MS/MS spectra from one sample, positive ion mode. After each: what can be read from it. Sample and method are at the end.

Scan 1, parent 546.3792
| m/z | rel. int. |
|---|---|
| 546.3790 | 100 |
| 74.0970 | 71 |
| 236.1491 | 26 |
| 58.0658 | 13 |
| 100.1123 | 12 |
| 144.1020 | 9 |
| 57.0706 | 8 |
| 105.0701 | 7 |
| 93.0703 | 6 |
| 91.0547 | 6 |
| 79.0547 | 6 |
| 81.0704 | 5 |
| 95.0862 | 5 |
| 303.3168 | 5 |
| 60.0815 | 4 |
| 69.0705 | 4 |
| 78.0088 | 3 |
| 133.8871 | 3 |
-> Lipid: LDGTS 22:6 (C32H51NO6, [M+H]+). RT = 9.2 min.
Assigned peaks: m/z 546.3790 precursor; m/z 236.1491 C10H22NO5+; m/z 144.1020 C7H14NO2+; m/z 105.0701 C8H9+; m/z 100.1123 C6H14N+; m/z 95.0862 C7H11+; m/z 93.0703 C7H9+; m/z 91.0547 C7H7+; m/z 81.0704 C6H9+; m/z 79.0547 C6H7+; m/z 74.0970 C4H12N+; m/z 69.0705 C5H9+; m/z 58.0658 C3H8N+; m/z 57.0706 C4H9+

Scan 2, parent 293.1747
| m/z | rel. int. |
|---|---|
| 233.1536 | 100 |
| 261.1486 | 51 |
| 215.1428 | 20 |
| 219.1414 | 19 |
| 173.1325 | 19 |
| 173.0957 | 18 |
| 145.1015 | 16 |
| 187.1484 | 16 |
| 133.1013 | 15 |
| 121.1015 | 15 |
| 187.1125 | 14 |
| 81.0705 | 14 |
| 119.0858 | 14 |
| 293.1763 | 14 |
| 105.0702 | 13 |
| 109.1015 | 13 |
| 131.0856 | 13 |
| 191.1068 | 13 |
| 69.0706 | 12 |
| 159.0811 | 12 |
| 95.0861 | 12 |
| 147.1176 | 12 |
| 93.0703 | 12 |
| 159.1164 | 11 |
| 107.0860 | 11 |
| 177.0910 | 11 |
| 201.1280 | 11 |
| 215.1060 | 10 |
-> Composition C17H25O4+; not identified further. RT = 9.0 min.
Assigned peaks: m/z 293.1763 precursor; m/z 261.1486 C16H21O3+ (loss of CH4O); m/z 233.1536 C15H21O2+ (loss of C2H4O2); m/z 215.1428 C15H19O+ (loss of C2H6O3); m/z 201.1280 C14H17O+ (loss of C3H8O3); m/z 191.1068 C12H15O2+; m/z 187.1484 C14H19+; m/z 187.1125 C13H15O+; m/z 177.0910 C11H13O2+; m/z 173.1325 C13H17+; m/z 173.0957 C12H13O+; m/z 159.1164 C12H15+; m/z 159.0811 C11H11O+; m/z 147.1176 C11H15+; m/z 145.1015 C11H13+; m/z 133.1013 C10H13+; m/z 131.0856 C10H11+; m/z 121.1015 C9H13+; m/z 119.0858 C9H11+; m/z 109.1015 C8H13+; m/z 107.0860 C8H11+; m/z 105.0702 C8H9+; m/z 95.0861 C7H11+; m/z 93.0703 C7H9+; m/z 81.0705 C6H9+; m/z 69.0706 C5H9+

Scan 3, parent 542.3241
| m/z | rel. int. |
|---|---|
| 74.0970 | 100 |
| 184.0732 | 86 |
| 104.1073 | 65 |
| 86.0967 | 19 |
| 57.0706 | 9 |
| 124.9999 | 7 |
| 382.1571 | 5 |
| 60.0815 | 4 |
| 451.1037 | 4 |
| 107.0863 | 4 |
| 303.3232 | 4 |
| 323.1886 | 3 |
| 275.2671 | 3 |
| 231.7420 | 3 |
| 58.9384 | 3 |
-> Level 3: LPC 20:5 | C28H48NO7P | [M+H]+. RT = 9.4 min.
Assigned peaks: m/z 184.0732 C5H15NO4P+; m/z 124.9999 C2H6O4P+; m/z 104.1073 C5H14NO+; m/z 86.0967 C5H12N+; m/z 74.0970 C4H12N+; m/z 60.0815 C3H10N+; m/z 57.0706 C4H9+

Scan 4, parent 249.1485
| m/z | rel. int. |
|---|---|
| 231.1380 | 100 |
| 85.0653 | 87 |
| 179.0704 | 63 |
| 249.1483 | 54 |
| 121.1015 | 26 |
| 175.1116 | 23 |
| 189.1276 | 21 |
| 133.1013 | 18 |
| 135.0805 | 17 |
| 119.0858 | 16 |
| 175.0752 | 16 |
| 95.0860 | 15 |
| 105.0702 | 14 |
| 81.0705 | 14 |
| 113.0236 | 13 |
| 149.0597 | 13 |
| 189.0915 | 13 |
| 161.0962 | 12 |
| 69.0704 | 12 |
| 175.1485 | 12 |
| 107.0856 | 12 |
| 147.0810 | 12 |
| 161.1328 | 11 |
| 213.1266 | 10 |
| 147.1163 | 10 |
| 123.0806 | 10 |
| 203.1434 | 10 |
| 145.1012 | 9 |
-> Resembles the [M+H-H2O]+ spectrum of 9a-hydroxy-3,4a,5-trimethyl-5,6,7,8,8a,9-hexahydro-4H-benzo[f][1]benzofuran-2-one (CC1=C2CC3(C)C(C)CCCC3CC2(O)OC1=O, m/z 233.1536); the precursor differs by +O. That gives C15H21O3+. The scaffold is a hypothesis. RT = 9.3 min.
Assigned peaks: m/z 249.1483 precursor; m/z 231.1380 C15H19O2+ (loss of H2O); m/z 203.1434 C14H19O+ (loss of CH2O2); m/z 179.0704 C10H11O3+ (loss of C5H10); m/z 175.1116 C12H15O+ (loss of C3H6O2); m/z 175.0752 C11H11O2+ (loss of C4H10O); m/z 161.0962 C11H13O+ (loss of C4H8O2); m/z 149.0597 C9H9O2+; m/z 147.1163 C11H15+; m/z 147.0810 C10H11O+; m/z 145.1012 C11H13+; m/z 135.0805 C9H11O+; m/z 133.1013 C10H13+; m/z 123.0806 C8H11O+; m/z 121.1015 C9H13+; m/z 119.0858 C9H11+; m/z 107.0856 C8H11+; m/z 105.0702 C8H9+; m/z 95.0860 C7H11+; m/z 85.0653 C5H9O+; m/z 81.0705 C6H9+; m/z 69.0704 C5H9+

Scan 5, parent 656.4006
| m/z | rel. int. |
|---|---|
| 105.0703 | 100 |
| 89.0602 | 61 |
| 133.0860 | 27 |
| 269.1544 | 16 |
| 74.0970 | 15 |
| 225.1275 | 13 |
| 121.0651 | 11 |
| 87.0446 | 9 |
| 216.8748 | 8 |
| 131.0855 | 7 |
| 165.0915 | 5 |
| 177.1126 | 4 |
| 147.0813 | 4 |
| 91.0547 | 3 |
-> Ion C34H58NO11+, likely [M+NH4]+ of C34H54O11; structure open. RT = 9.2 min.
Assigned peaks: m/z 269.1544 C18H21O2+; m/z 225.1275 C16H17O+; m/z 177.1126 C8H17O4+; m/z 165.0915 C10H13O2+; m/z 133.0860 C6H13O3+; m/z 131.0855 C10H11+; m/z 121.0651 C8H9O+; m/z 105.0703 C8H9+; m/z 89.0602 C4H9O2+; m/z 87.0446 C4H7O2+
Ranked candidates for C34H54O11 [M+NH4]+: CC(c1ccccc1)c1ccc(OCCOCCOCCOCCOCCOCCOCCOCCOCCOCCO)cc1 (in silico): 0.08; CC(c1ccccc1)c1ccccc1OCCOCCOCCOCCOCCOCCOCCOCCOCCOCCO (in silico): 0.03; not listed: 0.89

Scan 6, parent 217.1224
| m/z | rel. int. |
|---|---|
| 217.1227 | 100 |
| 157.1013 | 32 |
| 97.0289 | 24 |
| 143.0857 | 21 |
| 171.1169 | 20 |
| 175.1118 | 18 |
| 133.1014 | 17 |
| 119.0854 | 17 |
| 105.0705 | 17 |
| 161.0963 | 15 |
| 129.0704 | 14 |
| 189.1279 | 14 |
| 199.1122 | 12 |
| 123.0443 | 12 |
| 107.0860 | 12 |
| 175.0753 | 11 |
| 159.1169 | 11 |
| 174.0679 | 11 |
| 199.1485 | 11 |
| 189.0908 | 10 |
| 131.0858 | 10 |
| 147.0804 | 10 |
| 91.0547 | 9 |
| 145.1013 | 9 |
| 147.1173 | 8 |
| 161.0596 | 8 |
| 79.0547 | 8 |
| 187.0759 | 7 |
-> Composition C14H17O2+; not identified further. RT = 9.1 min.
Assigned peaks: m/z 217.1227 precursor; m/z 199.1122 C14H15O+ (loss of H2O); m/z 189.1279 C13H17O+ (loss of CO); m/z 189.0908 C12H13O2+ (loss of C2H4); m/z 187.0759 C12H11O2+ (loss of C2H6); m/z 175.1118 C12H15O+ (loss of C2H2O); m/z 175.0753 C11H11O2+ (loss of C3H6); m/z 174.0679 C11H10O2+•; m/z 171.1169 C13H15+ (loss of CH2O2); m/z 161.0963 C11H13O+ (loss of C3H4O); m/z 161.0596 C10H9O2+ (loss of C4H8); m/z 159.1169 C12H15+ (loss of C2H2O2); m/z 157.1013 C12H13+ (loss of C2H4O2); m/z 147.1173 C11H15+ (loss of C3H2O2); m/z 147.0804 C10H11O+ (loss of C4H6O); m/z 145.1013 C11H13+ (loss of C3H4O2); m/z 143.0857 C11H11+ (loss of C3H6O2); m/z 133.1014 C10H13+ (loss of C4H4O2); m/z 131.0858 C10H11+ (loss of C4H6O2); m/z 129.0704 C10H9+ (loss of C4H8O2); m/z 123.0443 C7H7O2+ (loss of C7H10); m/z 119.0854 C9H11+ (loss of C5H6O2); m/z 107.0860 C8H11+; m/z 105.0705 C8H9+; m/z 97.0289 C5H5O2+; m/z 91.0547 C7H7+; m/z 79.0547 C6H7+

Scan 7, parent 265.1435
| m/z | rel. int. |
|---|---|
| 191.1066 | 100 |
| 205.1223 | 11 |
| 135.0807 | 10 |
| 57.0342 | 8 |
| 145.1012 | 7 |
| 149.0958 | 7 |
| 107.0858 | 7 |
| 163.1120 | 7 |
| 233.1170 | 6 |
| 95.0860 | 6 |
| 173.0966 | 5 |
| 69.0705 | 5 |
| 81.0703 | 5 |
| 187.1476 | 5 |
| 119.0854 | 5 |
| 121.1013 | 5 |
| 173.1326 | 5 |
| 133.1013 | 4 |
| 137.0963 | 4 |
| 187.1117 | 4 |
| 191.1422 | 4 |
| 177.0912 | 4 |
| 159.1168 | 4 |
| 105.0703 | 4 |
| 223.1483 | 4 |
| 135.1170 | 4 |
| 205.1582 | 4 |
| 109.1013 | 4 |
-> Composition C15H21O4+; not identified further. RT = 9.1 min.
Assigned peaks: m/z 233.1170 C14H17O3+ (loss of CH4O); m/z 205.1223 C13H17O2+ (loss of C2H4O2); m/z 191.1066 C12H15O2+ (loss of C3H6O2); m/z 187.1117 C13H15O+ (loss of C2H6O3); m/z 177.0912 C11H13O2+ (loss of C4H8O2); m/z 173.1326 C13H17+ (loss of C2H4O4); m/z 173.0966 C12H13O+ (loss of C3H8O3); m/z 163.1120 C11H15O+; m/z 159.1168 C12H15+; m/z 149.0958 C10H13O+; m/z 145.1012 C11H13+; m/z 137.0963 C9H13O+; m/z 135.0807 C9H11O+; m/z 133.1013 C10H13+; m/z 121.1013 C9H13+; m/z 119.0854 C9H11+; m/z 107.0858 C8H11+; m/z 105.0703 C8H9+; m/z 95.0860 C7H11+; m/z 81.0703 C6H9+; m/z 69.0705 C5H9+; m/z 57.0342 C3H5O+

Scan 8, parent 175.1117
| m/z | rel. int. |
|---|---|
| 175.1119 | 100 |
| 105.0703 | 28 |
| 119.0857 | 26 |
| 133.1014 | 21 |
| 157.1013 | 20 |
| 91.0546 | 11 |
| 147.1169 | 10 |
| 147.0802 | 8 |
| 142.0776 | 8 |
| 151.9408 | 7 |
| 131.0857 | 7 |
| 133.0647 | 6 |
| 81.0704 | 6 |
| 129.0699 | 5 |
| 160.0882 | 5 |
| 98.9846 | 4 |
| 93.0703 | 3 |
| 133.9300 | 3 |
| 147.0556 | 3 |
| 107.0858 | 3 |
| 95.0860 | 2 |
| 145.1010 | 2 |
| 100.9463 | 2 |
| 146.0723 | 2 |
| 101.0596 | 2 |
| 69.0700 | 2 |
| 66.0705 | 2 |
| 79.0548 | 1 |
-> Composition C12H15O+; not identified further. RT = 8.9 min.
Assigned peaks: m/z 175.1119 precursor; m/z 160.0882 C11H12O+•; m/z 157.1013 C12H13+ (loss of H2O); m/z 147.1169 C11H15+ (loss of CO); m/z 147.0802 C10H11O+ (loss of C2H4); m/z 145.1010 C11H13+ (loss of CH2O); m/z 142.0776 C11H10+•; m/z 133.1014 C10H13+ (loss of C2H2O); m/z 133.0647 C9H9O+ (loss of C3H6); m/z 131.0857 C10H11+ (loss of C2H4O); m/z 129.0699 C10H9+ (loss of C2H6O); m/z 119.0857 C9H11+ (loss of C3H4O); m/z 107.0858 C8H11+ (loss of C4H4O); m/z 105.0703 C8H9+ (loss of C4H6O); m/z 95.0860 C7H11+ (loss of C5H4O); m/z 93.0703 C7H9+ (loss of C5H6O); m/z 91.0546 C7H7+ (loss of C5H8O); m/z 81.0704 C6H9+ (loss of C6H6O); m/z 79.0548 C6H7+ (loss of C6H8O); m/z 69.0700 C5H9+

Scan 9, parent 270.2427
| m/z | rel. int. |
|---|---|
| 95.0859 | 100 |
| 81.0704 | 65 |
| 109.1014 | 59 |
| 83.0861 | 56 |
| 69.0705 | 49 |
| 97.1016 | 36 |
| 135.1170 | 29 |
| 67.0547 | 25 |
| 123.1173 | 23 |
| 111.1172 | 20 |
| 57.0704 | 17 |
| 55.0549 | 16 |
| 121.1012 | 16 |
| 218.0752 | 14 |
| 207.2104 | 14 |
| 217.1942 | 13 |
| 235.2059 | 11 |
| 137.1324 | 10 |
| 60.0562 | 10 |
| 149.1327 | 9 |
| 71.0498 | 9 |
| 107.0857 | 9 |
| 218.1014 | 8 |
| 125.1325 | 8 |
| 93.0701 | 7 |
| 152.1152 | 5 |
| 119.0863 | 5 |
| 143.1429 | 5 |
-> Composition C16H32NO2+; not identified further. RT = 9.3 min.
Assigned peaks: m/z 235.2059 C16H27O+ (loss of H2O + NH3); m/z 207.2104 C15H27+ (loss of CH5NO2); m/z 143.1429 C9H19O+; m/z 137.1324 C10H17+; m/z 135.1170 C10H15+; m/z 125.1325 C9H17+; m/z 123.1173 C9H15+; m/z 121.1012 C9H13+; m/z 119.0863 C9H11+; m/z 111.1172 C8H15+; m/z 109.1014 C8H13+; m/z 107.0857 C8H11+; m/z 97.1016 C7H13+; m/z 95.0859 C7H11+; m/z 93.0701 C7H9+; m/z 83.0861 C6H11+; m/z 81.0704 C6H9+; m/z 71.0498 C4H7O+; m/z 69.0705 C5H9+; m/z 67.0547 C5H7+; m/z 57.0704 C4H9+; m/z 55.0549 C4H7+

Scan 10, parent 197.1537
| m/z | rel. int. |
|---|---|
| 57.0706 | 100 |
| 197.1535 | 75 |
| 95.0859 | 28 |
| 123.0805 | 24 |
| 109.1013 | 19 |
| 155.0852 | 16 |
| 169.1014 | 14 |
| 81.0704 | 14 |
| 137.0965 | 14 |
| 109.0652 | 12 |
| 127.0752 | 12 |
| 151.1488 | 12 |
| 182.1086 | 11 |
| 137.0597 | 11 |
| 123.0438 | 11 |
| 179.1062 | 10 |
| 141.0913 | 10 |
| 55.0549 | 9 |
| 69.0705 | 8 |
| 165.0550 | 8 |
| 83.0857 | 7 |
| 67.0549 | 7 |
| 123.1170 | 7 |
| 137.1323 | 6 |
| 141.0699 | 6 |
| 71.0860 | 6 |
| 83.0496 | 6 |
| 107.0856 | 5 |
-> Ion C12H21O2+, likely [M+H]+ of C12H20O2; structure open. RT = 9.1 min.
Assigned peaks: m/z 197.1535 precursor; m/z 151.1488 C11H19+ (loss of CH2O2); m/z 141.0913 C8H13O2+ (loss of C4H8); m/z 137.1323 C10H17+ (loss of C2H4O2); m/z 137.0965 C9H13O+ (loss of C3H8O); m/z 127.0752 C7H11O2+ (loss of C5H10); m/z 123.1170 C9H15+ (loss of C3H6O2); m/z 123.0805 C8H11O+ (loss of C4H10O); m/z 109.1013 C8H13+ (loss of C4H8O2); m/z 109.0652 C7H9O+ (loss of C5H12O); m/z 107.0856 C8H11+ (loss of C4H10O2); m/z 95.0859 C7H11+; m/z 83.0857 C6H11+; m/z 83.0496 C5H7O+; m/z 81.0704 C6H9+; m/z 71.0860 C5H11+; m/z 69.0705 C5H9+; m/z 67.0549 C5H7+; m/z 57.0706 C4H9+; m/z 55.0549 C4H7+

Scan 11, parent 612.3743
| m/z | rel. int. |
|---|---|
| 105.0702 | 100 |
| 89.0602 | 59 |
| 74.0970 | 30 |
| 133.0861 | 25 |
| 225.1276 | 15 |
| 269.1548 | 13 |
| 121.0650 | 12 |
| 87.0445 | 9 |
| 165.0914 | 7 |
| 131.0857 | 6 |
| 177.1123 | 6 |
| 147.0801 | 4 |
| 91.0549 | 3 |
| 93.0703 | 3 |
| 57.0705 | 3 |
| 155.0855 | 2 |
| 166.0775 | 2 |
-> Composition C32H54NO10+; not identified further. RT = 9.2 min.
Assigned peaks: m/z 269.1548 C18H21O2+; m/z 225.1276 C16H17O+; m/z 177.1123 C8H17O4+; m/z 165.0914 C10H13O2+; m/z 133.0861 C6H13O3+; m/z 131.0857 C10H11+; m/z 121.0650 C8H9O+; m/z 105.0702 C8H9+; m/z 89.0602 C4H9O2+; m/z 87.0445 C4H7O2+

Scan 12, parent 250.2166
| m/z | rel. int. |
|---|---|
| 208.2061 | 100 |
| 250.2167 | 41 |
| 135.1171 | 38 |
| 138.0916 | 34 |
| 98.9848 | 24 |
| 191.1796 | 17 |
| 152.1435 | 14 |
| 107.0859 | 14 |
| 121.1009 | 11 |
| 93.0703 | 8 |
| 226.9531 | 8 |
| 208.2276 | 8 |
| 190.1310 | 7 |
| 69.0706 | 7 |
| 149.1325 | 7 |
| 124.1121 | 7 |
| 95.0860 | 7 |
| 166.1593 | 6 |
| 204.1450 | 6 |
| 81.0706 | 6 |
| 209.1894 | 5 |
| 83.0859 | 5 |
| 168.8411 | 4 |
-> Composition C16H28NO+; not identified further. RT = 8.8 min.
Assigned peaks: m/z 250.2167 precursor; m/z 208.2061 C14H26N+ (loss of C2H2O); m/z 191.1796 C14H23+ (loss of C2H5NO); m/z 166.1593 C11H20N+ (loss of C5H8O); m/z 152.1435 C10H18N+ (loss of C6H10O); m/z 149.1325 C11H17+; m/z 138.0916 C8H12NO+; m/z 135.1171 C10H15+; m/z 124.1121 C8H14N+; m/z 121.1009 C9H13+; m/z 107.0859 C8H11+; m/z 95.0860 C7H11+; m/z 93.0703 C7H9+; m/z 83.0859 C6H11+; m/z 81.0706 C6H9+; m/z 69.0706 C5H9+

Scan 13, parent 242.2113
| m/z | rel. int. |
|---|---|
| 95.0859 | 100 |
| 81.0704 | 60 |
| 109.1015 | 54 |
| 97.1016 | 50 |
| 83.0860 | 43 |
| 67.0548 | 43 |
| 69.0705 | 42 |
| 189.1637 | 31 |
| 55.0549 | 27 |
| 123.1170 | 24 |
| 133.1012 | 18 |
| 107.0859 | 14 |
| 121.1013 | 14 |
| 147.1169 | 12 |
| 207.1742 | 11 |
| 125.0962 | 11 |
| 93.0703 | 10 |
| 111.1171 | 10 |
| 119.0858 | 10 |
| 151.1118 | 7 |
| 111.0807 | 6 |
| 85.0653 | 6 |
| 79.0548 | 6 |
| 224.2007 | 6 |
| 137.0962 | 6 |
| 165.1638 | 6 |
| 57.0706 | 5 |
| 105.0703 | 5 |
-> Composition C14H28NO2+; not identified further. RT = 9.4 min.
Assigned peaks: m/z 224.2007 C14H26NO+ (loss of H2O); m/z 207.1742 C14H23O+ (loss of H2O + NH3); m/z 189.1637 C14H21+ (loss of 2 H2O + NH3); m/z 165.1638 C12H21+ (loss of C2H7NO2); m/z 147.1169 C11H15+ (loss of C3H13NO2); m/z 133.1012 C10H13+; m/z 125.0962 C8H13O+; m/z 123.1170 C9H15+; m/z 121.1013 C9H13+; m/z 119.0858 C9H11+; m/z 111.1171 C8H15+; m/z 111.0807 C7H11O+; m/z 109.1015 C8H13+; m/z 107.0859 C8H11+; m/z 105.0703 C8H9+; m/z 97.1016 C7H13+; m/z 95.0859 C7H11+; m/z 93.0703 C7H9+; m/z 85.0653 C5H9O+; m/z 83.0860 C6H11+; m/z 81.0704 C6H9+; m/z 79.0548 C6H7+; m/z 69.0705 C5H9+; m/z 67.0548 C5H7+; m/z 57.0706 C4H9+; m/z 55.0549 C4H7+

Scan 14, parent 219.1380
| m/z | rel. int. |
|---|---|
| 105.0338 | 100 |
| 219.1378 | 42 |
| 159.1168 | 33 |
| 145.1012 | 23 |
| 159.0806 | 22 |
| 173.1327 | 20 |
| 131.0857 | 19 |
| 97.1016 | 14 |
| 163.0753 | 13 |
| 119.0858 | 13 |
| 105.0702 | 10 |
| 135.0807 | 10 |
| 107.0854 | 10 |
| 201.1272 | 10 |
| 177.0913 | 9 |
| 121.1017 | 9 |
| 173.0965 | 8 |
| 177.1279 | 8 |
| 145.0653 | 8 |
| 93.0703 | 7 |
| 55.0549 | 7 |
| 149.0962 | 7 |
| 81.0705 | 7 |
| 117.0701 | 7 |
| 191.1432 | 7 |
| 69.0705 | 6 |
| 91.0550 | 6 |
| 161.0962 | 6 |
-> Composition C14H19O2+; not identified further. RT = 8.8 min.
Assigned peaks: m/z 219.1378 precursor; m/z 201.1272 C14H17O+ (loss of H2O); m/z 191.1432 C13H19O+ (loss of CO); m/z 177.1279 C12H17O+ (loss of C2H2O); m/z 177.0913 C11H13O2+ (loss of C3H6); m/z 173.1327 C13H17+ (loss of CH2O2); m/z 173.0965 C12H13O+ (loss of C2H6O); m/z 163.0753 C10H11O2+ (loss of C4H8); m/z 161.0962 C11H13O+ (loss of C3H6O); m/z 159.1168 C12H15+ (loss of C2H4O2); m/z 159.0806 C11H11O+ (loss of C3H8O); m/z 149.0962 C10H13O+ (loss of C4H6O); m/z 145.1012 C11H13+ (loss of C3H6O2); m/z 145.0653 C10H9O+ (loss of C4H10O); m/z 135.0807 C9H11O+ (loss of C5H8O); m/z 131.0857 C10H11+ (loss of C4H8O2); m/z 121.1017 C9H13+ (loss of C5H6O2); m/z 119.0858 C9H11+; m/z 117.0701 C9H9+; m/z 107.0854 C8H11+; m/z 105.0702 C8H9+; m/z 105.0338 C7H5O+; m/z 97.1016 C7H13+; m/z 93.0703 C7H9+; m/z 91.0550 C7H7+; m/z 81.0705 C6H9+; m/z 69.0705 C5H9+; m/z 55.0549 C4H7+

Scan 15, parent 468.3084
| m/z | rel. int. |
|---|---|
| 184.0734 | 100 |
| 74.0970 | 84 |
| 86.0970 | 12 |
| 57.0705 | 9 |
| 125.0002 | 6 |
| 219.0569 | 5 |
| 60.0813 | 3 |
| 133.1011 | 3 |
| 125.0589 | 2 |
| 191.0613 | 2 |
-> Composition C22H47NO7P+; not identified further. Likely class: Glycerophospholipids. RT = 9.1 min.
Assigned peaks: m/z 184.0734 C5H15NO4P+; m/z 125.0002 C2H6O4P+; m/z 86.0970 C5H12N+; m/z 74.0970 C4H12N+; m/z 57.0705 C4H9+

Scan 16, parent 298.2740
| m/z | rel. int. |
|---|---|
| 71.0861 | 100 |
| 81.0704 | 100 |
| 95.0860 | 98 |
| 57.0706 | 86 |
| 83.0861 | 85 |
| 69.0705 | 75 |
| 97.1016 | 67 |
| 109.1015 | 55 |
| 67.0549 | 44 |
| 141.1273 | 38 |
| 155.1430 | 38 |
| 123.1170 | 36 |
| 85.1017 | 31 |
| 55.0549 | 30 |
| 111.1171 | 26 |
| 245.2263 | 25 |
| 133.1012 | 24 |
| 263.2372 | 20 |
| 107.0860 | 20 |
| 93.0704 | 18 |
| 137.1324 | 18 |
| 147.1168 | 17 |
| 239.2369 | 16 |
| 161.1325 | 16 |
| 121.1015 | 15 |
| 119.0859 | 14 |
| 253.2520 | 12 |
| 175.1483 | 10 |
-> Composition C18H36NO2+; not identified further. RT = 9.0 min.
Assigned peaks: m/z 263.2372 C18H31O+ (loss of H2O + NH3); m/z 245.2263 C18H29+ (loss of 2 H2O + NH3); m/z 239.2369 C16H31O+ (loss of C2H5NO); m/z 161.1325 C12H17+; m/z 155.1430 C10H19O+; m/z 147.1168 C11H15+; m/z 141.1273 C9H17O+; m/z 137.1324 C10H17+; m/z 133.1012 C10H13+; m/z 123.1170 C9H15+; m/z 121.1015 C9H13+; m/z 119.0859 C9H11+; m/z 111.1171 C8H15+; m/z 109.1015 C8H13+; m/z 107.0860 C8H11+; m/z 97.1016 C7H13+; m/z 95.0860 C7H11+; m/z 93.0704 C7H9+; m/z 85.1017 C6H13+; m/z 83.0861 C6H11+; m/z 81.0704 C6H9+; m/z 71.0861 C5H11+; m/z 69.0705 C5H9+; m/z 67.0549 C5H7+; m/z 57.0706 C4H9+; m/z 55.0549 C4H7+

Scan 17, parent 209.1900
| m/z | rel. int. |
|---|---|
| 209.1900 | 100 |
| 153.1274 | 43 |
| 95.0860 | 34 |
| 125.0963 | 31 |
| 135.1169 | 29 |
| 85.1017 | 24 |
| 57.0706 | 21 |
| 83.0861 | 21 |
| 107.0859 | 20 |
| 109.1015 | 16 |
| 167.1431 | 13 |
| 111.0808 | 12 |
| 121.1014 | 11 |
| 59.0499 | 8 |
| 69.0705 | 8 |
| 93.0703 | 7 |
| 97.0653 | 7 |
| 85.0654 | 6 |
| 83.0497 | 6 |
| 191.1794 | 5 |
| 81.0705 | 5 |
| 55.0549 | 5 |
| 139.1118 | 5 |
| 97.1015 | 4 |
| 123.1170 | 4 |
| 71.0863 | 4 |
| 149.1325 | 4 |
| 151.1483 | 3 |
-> Composition C14H25O+; not identified further. RT = 8.8 min.
Assigned peaks: m/z 209.1900 precursor; m/z 191.1794 C14H23+ (loss of H2O); m/z 167.1431 C11H19O+ (loss of C3H6); m/z 153.1274 C10H17O+ (loss of C4H8); m/z 151.1483 C11H19+ (loss of C3H6O); m/z 149.1325 C11H17+ (loss of C3H8O); m/z 139.1118 C9H15O+ (loss of C5H10); m/z 135.1169 C10H15+ (loss of C4H10O); m/z 125.0963 C8H13O+ (loss of C6H12); m/z 123.1170 C9H15+ (loss of C5H10O); m/z 121.1014 C9H13+ (loss of C5H12O); m/z 111.0808 C7H11O+ (loss of C7H14); m/z 109.1015 C8H13+; m/z 107.0859 C8H11+; m/z 97.1015 C7H13+; m/z 97.0653 C6H9O+; m/z 95.0860 C7H11+; m/z 93.0703 C7H9+; m/z 85.1017 C6H13+; m/z 85.0654 C5H9O+; m/z 83.0861 C6H11+; m/z 83.0497 C5H7O+; m/z 81.0705 C6H9+; m/z 71.0863 C5H11+; m/z 69.0705 C5H9+; m/z 59.0499 C3H7O+; m/z 57.0706 C4H9+; m/z 55.0549 C4H7+
Ranked candidates for C14H26O2 [M+H-H2O]+: 2,4,7,9-Tetramethyl-5-decyne-4,7-diol, CC(C)CC(C)(O)C#CC(C)(O)CC(C)C: 0.30; not listed: 0.70

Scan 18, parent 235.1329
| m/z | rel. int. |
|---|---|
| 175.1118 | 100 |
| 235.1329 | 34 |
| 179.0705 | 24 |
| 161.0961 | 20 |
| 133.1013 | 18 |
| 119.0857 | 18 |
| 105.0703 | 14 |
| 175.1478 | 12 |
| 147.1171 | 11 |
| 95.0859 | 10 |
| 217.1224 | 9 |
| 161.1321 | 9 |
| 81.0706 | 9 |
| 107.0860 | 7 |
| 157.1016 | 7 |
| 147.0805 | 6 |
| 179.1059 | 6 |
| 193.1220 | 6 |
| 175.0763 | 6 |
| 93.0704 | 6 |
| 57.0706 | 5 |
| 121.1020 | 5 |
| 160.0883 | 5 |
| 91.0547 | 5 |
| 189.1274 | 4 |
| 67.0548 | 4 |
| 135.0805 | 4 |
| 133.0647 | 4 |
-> Composition C14H19O3+; not identified further. RT = 9.4 min.
Assigned peaks: m/z 235.1329 precursor; m/z 217.1224 C14H17O2+ (loss of H2O); m/z 193.1220 C12H17O2+ (loss of C2H2O); m/z 179.0705 C10H11O3+ (loss of C4H8); m/z 175.1118 C12H15O+ (loss of C2H4O2); m/z 175.0763 C11H11O2+ (loss of C3H8O); m/z 161.1321 C12H17+ (loss of C2H2O3); m/z 161.0961 C11H13O+ (loss of C3H6O2); m/z 157.1016 C12H13+ (loss of C2H6O3); m/z 147.1171 C11H15+ (loss of C3H4O3); m/z 147.0805 C10H11O+ (loss of C4H8O2); m/z 133.1013 C10H13+; m/z 121.1020 C9H13+; m/z 119.0857 C9H11+; m/z 107.0860 C8H11+; m/z 105.0703 C8H9+; m/z 95.0859 C7H11+; m/z 93.0704 C7H9+; m/z 91.0547 C7H7+; m/z 81.0706 C6H9+; m/z 57.0706 C4H9+

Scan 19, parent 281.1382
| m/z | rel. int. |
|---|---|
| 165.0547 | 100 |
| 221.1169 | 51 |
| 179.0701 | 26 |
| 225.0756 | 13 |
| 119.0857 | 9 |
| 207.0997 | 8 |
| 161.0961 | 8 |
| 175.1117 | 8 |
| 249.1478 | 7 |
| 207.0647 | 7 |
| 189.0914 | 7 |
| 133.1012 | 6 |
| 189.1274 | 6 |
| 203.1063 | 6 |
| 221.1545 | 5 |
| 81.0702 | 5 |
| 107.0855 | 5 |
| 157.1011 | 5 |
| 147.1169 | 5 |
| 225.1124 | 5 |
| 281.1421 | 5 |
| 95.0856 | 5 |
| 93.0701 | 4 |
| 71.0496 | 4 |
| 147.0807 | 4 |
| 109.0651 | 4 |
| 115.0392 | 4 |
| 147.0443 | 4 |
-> Composition C15H21O5+; not identified further. RT = 8.9 min.
Assigned peaks: m/z 281.1421 precursor; m/z 225.1124 C12H17O4+ (loss of C3H4O); m/z 225.0756 C11H13O5+ (loss of C4H8); m/z 221.1169 C13H17O3+ (loss of C2H4O2); m/z 203.1063 C13H15O2+ (loss of C2H6O3); m/z 189.1274 C13H17O+ (loss of C2H4O4); m/z 189.0914 C12H13O2+ (loss of C3H8O3); m/z 179.0701 C10H11O3+; m/z 175.1117 C12H15O+; m/z 165.0547 C9H9O3+; m/z 161.0961 C11H13O+; m/z 157.1011 C12H13+; m/z 147.1169 C11H15+; m/z 133.1012 C10H13+; m/z 119.0857 C9H11+; m/z 107.0855 C8H11+; m/z 95.0856 C7H11+; m/z 93.0701 C7H9+; m/z 81.0702 C6H9+

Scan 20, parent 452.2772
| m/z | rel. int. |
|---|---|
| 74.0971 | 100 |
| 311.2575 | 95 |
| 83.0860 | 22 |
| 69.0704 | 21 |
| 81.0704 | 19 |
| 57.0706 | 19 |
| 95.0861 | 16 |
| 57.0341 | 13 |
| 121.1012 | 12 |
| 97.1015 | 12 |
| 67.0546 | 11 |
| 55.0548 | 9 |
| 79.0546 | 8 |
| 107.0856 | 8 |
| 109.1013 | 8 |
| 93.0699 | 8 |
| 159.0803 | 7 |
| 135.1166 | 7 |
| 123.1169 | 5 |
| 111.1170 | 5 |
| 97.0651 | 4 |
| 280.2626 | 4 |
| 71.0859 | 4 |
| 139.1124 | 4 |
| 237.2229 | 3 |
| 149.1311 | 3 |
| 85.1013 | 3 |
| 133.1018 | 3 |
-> lysophosphatidylethanolamine; LPE 16:1; C21H42NO7P; [M+H]+. RT = 9.3 min.
Assigned peaks: m/z 159.0803 C11H11O+; m/z 135.1166 C10H15+; m/z 123.1169 C9H15+; m/z 121.1012 C9H13+; m/z 111.1170 C8H15+; m/z 109.1013 C8H13+; m/z 107.0856 C8H11+; m/z 97.1015 C7H13+; m/z 97.0651 C6H9O+; m/z 95.0861 C7H11+; m/z 93.0699 C7H9+; m/z 83.0860 C6H11+; m/z 81.0704 C6H9+; m/z 79.0546 C6H7+; m/z 74.0971 C4H12N+; m/z 69.0704 C5H9+; m/z 67.0546 C5H7+; m/z 57.0706 C4H9+; m/z 57.0341 C3H5O+; m/z 55.0548 C4H7+

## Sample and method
Source given for the study: environmental samples
Mass spectrometer: Q Exactive HF
Preparation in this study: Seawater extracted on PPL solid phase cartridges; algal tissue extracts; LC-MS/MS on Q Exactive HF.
Extract: PPL solid phase extraction
Material: seawater dissolved organic matter
Water position: Benthos
Setting: kelp forest site 1
Project: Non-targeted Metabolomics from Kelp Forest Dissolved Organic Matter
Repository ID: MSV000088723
